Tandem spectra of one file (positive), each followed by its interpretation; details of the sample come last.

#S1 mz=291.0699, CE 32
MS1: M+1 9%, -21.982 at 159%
MAJOR [over 25%]: 159.028 [C5H4N4NaO+] | MODERATE [5 to 25%]: 291.070 [precursor]
What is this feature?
Composition C10H12N4NaO5+; not identified further. This ion alone may not settle the call. Observed at 2.8 min.

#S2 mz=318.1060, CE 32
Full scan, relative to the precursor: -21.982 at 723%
MAJOR [over 25%]: 318.106 [precursor] 155.043 [C4H8N2NaO3+] | MINOR [up to 5%]: 110.071 [C5H8N3+] 138.015 204.064 [C9H11NNaO3+] 301.080 [C13H14N2NaO5+] 218.870 84.081 70.065 241.960 158.907 61.951 155.065
What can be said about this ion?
C13H17N3NaO5+; most likely C13H17N3O5 as [M+Na]+. No structure assigned. Class: Carboxylic acids and derivatives. Observed at 2.7 min.
Candidates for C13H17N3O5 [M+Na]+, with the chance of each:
- Asparaginyl-Tyrosine, NC(=O)CC(N)C(=O)NC(Cc1ccc(O)cc1)C(=O)O, p=6%
- Tyrosyl-Asparagine, NC(=O)CC(NC(=O)C(N)Cc1ccc(O)cc1)C(=O)O, p=5%
- something else, p=89%

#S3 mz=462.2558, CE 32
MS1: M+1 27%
MAJOR [over 25%]: 129.102 [C6H13N2O+] 244.129 [C10H18N3O4+] 462.256 [precursor] 226.119 [C10H16N3O3+] 357.213 [C16H29N4O5+] | MODERATE [5 to 25%]: 198.124 [C9H16N3O2+] 84.081 [C5H10N+] 86.096 [C5H12N+] 260.197 [C12H26N3O3+] 339.204 329.219 [C15H29N4O4+] 444.247 [C19H34N5O7+] 340.186 [C16H26N3O5+] 219.134 [C9H19N2O4+]
Which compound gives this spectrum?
C19H36N5O8+; most likely C19H35N5O8 as [M+H]+. No structure assigned. Class: Polypeptides. Observed at 2.6 min.
Candidates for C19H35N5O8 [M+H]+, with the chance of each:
- CCC(C)C(NC(=O)C(CCCCN)NC(=O)C(N)CC(=O)O)C(=O)NC(CO)C(=O)O (in silico), p=15%
- CC(C)CC(NC(=O)C(CCCCN)NC(=O)C(N)CC(=O)O)C(=O)NC(CO)C(=O)O (in silico), p=3%
- something else, p=82%

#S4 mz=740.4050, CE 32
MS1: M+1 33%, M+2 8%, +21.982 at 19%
MAJOR [over 25%]: 110.071 [C5H8N3+] 155.093 [C6H11N4O+] 740.406 [precursor] 266.125 [C11H16N5O3+] 129.102 [C6H13N2O+] 249.098 [C11H13N4O3+] | MODERATE [5 to 25%]: 84.081 [C5H10N+] 221.103 [C10H13N4O2+] 248.114 475.289 305.135 367.175 495.269 230.155 [C15H20NO+]
What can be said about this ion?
C31H54N11O10+; most likely C31H53N11O10 as [M+H]+. No structure assigned. Class: Polypeptides. Observed at 2.6 min.

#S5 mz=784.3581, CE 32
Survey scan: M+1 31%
MAJOR [over 25%]: 784.359 [precursor] 187.108 [C8H15N2O3+] 156.077 [C6H10N3O2+] 110.071 [C5H8N3+] 647.299 [C25H43N8O12+] 532.273 70.065 [C4H8N+] 241.129 [C10H17N4O3+] 112.087 [C5H10N3+] | MODERATE [5 to 25%]: 72.081 [C4H10N+] 115.087 [C5H11N2O+] 239.151 [C11H19N4O2+] 669.332 [C27H45N10O10+] 215.103 [C9H15N2O4+]
Identity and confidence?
C31H50N11O13+; most likely C31H49N11O13 as [M+H]+. No structure assigned. Observed at 2.7 min.
Candidates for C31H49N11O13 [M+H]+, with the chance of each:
- CC(C)C(NC(=O)C(N)CC(=O)O)C(=O)NC(CCCNC(=N)N)C(=O)NC(CCC(=O)O)C(=O)NC(CCC(=O)O)C(=O)NC(Cc1cnc[nH]1)C(=O)O (in silico), p=21%
- something else, p=79%

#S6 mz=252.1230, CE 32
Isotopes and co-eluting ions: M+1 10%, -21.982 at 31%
MAJOR [over 25%]: 206.117 [C12H16NO2+] 135.068 [C8H9NO+•] | MODERATE [5 to 25%]: 165.054 [C9H9O3+] 123.045 [C7H7O2+] 155.043 147.046 88.076 [C4H10NO+] 84.081 110.071 | MINOR [up to 5%]: 119.049 [C8H7O+] 107.049 188.107 [C12H14NO+]
Best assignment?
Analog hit: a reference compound | CC(CO)NC(Cc1ccc(O)cc1)C(=O)O | [M+H]+ | delta +12.0000 | +C. Ion C13H18NO4+, neutral C13H17NO4. Treat the relationship as a lead only. Observed at 2.7 min.

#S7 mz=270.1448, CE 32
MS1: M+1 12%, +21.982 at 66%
MAJOR [over 25%]: 206.129 [C11H16N3O+] 179.118 [C10H15N2O+] 270.146 [precursor] | MODERATE [5 to 25%]: 70.065 [C4H8N+] 137.045 138.049 224.139 [C11H18N3O2+] 137.070 [C7H9N2O+] | MINOR [up to 5%]: 84.081 [C5H10N+] 84.043
Best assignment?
Ion formula probably C12H20N3O4+. Observed at 2.8 min.

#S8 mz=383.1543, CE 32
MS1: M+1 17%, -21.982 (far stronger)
MAJOR [over 25%]: 72.081 [C4H10N+] 383.152 [precursor] 129.102 [C6H13N2O+] 337.151 155.043 [C4H8N2NaO3+] | MODERATE [5 to 25%]: 366.128 [C14H21N3NaO7+] 227.067 268.128 [C10H19N3NaO4+] 355.161 226.120 [C13H17NNaO+] 84.044 [C4H6NO+] 294.144 [C12H21N3NaO4+] 110.071 [C5H8N3+] 251.100 [C10H16N2NaO4+]
Which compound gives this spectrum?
C14H24N4NaO7+; most likely C14H24N4O7 as [M+Na]+. No structure assigned. Observed at 2.8 min.

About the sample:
Organism: Homo sapiens
Instrument: Thermo Q Exactive HF-X Orbitrap
Run details: clinical group: normal semen quality; birth outcome: Not-live birth; material: seminal plasma; chromatography: Reversed phase; Acquity UPLC HSS T3 C18 (100 x 2.1mm, 1.8um)
Dataset: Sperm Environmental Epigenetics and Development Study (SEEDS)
